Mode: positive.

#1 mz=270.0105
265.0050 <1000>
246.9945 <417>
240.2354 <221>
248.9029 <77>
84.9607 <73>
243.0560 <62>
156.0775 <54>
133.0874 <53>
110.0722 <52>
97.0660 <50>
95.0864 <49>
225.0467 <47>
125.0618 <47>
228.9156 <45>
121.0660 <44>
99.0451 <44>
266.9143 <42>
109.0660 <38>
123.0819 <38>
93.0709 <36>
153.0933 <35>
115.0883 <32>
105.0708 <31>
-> Unassigned. Eluted at 1.2 min.

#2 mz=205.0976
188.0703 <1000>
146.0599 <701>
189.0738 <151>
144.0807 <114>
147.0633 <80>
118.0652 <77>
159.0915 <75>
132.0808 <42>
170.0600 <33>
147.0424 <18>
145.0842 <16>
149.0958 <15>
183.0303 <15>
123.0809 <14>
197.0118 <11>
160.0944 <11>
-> Level 2: Tryptophan | C11H12N2O2 | [M+H]+ | NC(Cc1c[nH]c2ccccc12)C(=O)O The spectrum does not separate it from O=C(O)CNCc1c[nH]c2ccccc12. Eluted at 1.2 min.

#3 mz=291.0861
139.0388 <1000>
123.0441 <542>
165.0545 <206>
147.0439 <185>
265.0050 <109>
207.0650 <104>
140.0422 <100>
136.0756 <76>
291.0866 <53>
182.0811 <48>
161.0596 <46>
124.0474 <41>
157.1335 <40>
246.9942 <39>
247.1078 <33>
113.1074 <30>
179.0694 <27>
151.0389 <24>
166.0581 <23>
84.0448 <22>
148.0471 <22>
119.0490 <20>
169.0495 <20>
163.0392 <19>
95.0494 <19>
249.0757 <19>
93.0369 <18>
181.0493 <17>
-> Peaks explained: 165.0545 C9H9O3+, 139.0388 C7H7O3+, 123.0441 C7H7O2+. C15H14O6, seen as [M+H]+. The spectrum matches epicatechin, Oc1cc(O)c2c(c1)OC(c1ccc(O)c(O)c1)C(O)C2 (MSI level 2). The isomer 3`,4,4`,5,7-Pentahydroxyflavan (Oc1cc(O)c2c(c1)OC(c1ccc(O)c(O)c1)CC2O) fits about as well. Eluted at 1.3 min.

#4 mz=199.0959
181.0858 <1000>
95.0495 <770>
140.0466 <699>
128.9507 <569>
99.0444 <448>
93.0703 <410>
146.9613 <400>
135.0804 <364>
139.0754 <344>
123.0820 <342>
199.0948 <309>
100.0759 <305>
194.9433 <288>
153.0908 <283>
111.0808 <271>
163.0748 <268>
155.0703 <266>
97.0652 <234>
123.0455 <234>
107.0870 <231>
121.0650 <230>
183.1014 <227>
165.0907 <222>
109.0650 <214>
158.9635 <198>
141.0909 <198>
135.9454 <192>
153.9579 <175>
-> C10H15O4+; most likely C10H14O4 as [M+H]+. No structure assigned. Eluted at 1.3 min.

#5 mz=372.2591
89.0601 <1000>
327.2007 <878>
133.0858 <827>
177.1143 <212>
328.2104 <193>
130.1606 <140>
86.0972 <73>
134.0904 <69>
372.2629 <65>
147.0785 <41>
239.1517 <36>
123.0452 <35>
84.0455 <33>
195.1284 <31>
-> The ion is C16H38NO8+. Likely class: Organooxygen compounds. Eluted at 1.3 min.

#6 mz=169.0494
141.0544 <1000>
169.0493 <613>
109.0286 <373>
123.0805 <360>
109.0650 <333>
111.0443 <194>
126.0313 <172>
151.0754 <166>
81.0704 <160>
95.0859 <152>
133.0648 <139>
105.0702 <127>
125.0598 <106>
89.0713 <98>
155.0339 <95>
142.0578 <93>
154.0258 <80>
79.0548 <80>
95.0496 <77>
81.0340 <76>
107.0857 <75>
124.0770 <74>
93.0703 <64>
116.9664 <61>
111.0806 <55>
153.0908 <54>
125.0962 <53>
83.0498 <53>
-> C8H9O4+; most likely C8H8O4 as [M+H]+. No structure assigned. Eluted at 1.3 min.
Ranked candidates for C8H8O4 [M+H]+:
2,6-Dimethoxyquinone, COC1=CC(=O)C=C(OC)C1=O 18%
2,5-Dimethoxy-1,4-benzoquinone, COC1=CC(=O)C(OC)=CC1=O 14%
4,5-dimethoxycyclohexa-3,5-diene-1,2-dione, COC1=CC(=O)C(=O)C=C1OC 5%
3,5-dimethoxycyclohexa-3,5-diene-1,2-dione, COC1=CC(=O)C(=O)C(OC)=C1 4%
not listed 59%

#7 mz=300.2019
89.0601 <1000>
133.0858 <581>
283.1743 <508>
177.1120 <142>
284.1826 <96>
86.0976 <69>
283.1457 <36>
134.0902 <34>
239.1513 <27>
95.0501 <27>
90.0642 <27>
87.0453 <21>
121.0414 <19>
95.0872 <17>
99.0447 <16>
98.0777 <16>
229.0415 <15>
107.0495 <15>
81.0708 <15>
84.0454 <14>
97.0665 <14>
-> C12H26O7, seen as [M+NH4]+; assigned to Hexaethylene glycol, OCCOCCOCCOCCOCCOCCO. Eluted at 1.3 min.
Ranked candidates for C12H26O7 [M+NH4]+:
Hexaethylene glycol, OCCOCCOCCOCCOCCOCCO 93%
not listed 7%

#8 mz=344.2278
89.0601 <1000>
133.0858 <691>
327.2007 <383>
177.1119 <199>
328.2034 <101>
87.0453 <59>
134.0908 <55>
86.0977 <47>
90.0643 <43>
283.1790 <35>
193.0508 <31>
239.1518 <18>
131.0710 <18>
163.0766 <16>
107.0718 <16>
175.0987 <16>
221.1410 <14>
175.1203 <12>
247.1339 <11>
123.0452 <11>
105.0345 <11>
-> Fragments: 327.2007 C14H31O8+, 133.0858 C6H13O3+, 89.0601 C4H9O2+. C14H30O8, seen as [M+NH4]+; assigned to heptaethylene glycol, OCCOCCOCCOCCOCCOCCOCCO. Eluted at 1.3 min.
Ranked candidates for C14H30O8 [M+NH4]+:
heptaethylene glycol, OCCOCCOCCOCCOCCOCCOCCO 96%
not listed 4%

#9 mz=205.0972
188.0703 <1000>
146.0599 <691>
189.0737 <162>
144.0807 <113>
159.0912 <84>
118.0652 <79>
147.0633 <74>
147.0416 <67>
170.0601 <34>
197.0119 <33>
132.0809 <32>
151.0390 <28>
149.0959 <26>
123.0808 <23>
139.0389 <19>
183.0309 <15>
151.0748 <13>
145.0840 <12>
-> Losses: H3N (ammonia) to 188.0703. Neutral formula C11H12N2O2 ([M+H]+); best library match Tryptophan, SMILES NC(Cc1c[nH]c2ccccc12)C(=O)O. Ambiguous: O=C(O)CNCc1c[nH]c2ccccc12 fits too. Eluted at 1.3 min.

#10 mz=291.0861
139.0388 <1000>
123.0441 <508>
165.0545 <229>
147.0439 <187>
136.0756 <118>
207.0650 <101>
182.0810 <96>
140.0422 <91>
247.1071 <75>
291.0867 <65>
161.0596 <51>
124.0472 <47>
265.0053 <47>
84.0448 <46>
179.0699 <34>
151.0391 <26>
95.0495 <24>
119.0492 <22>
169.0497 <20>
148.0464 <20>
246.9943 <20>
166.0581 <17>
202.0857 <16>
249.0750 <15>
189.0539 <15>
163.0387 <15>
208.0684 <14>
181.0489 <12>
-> [M+H]+, C15H14O6, Oc1cc(O)c2c(c1)OC(c1ccc(O)c(O)c1)C(O)C2, epicatechin [level 2] Alternative with the same formula: 3`,4,4`,5,7-Pentahydroxyflavan (Oc1cc(O)c2c(c1)OC(c1ccc(O)c(O)c1)CC2O). Eluted at 1.4 min.

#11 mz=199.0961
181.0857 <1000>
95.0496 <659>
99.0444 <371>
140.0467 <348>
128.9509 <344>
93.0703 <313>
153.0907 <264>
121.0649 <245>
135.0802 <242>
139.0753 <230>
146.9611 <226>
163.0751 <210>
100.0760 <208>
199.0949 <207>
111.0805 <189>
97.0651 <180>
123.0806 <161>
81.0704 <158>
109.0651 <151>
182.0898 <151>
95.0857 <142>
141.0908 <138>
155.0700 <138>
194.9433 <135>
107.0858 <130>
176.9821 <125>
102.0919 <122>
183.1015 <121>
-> C10H15O4+; most likely C10H14O4 as [M+H]+. No structure assigned. Eluted at 1.4 min.

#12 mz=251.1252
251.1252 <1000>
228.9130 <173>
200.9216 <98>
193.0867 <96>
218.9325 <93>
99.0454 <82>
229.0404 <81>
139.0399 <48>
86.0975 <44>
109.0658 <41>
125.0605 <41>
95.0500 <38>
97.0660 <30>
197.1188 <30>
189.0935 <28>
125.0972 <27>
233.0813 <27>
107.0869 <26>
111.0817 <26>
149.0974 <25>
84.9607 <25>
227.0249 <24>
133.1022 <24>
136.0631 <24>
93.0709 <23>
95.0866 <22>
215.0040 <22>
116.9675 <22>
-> Unassigned. Eluted at 1.4 min.

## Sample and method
Listed for the study as a whole: Homo sapiens, environmental samples
MS platform: Orbitrap (Q-Exactive)
Preparation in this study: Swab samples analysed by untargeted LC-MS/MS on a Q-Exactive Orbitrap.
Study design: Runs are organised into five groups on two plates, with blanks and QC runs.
Material: swab
Repository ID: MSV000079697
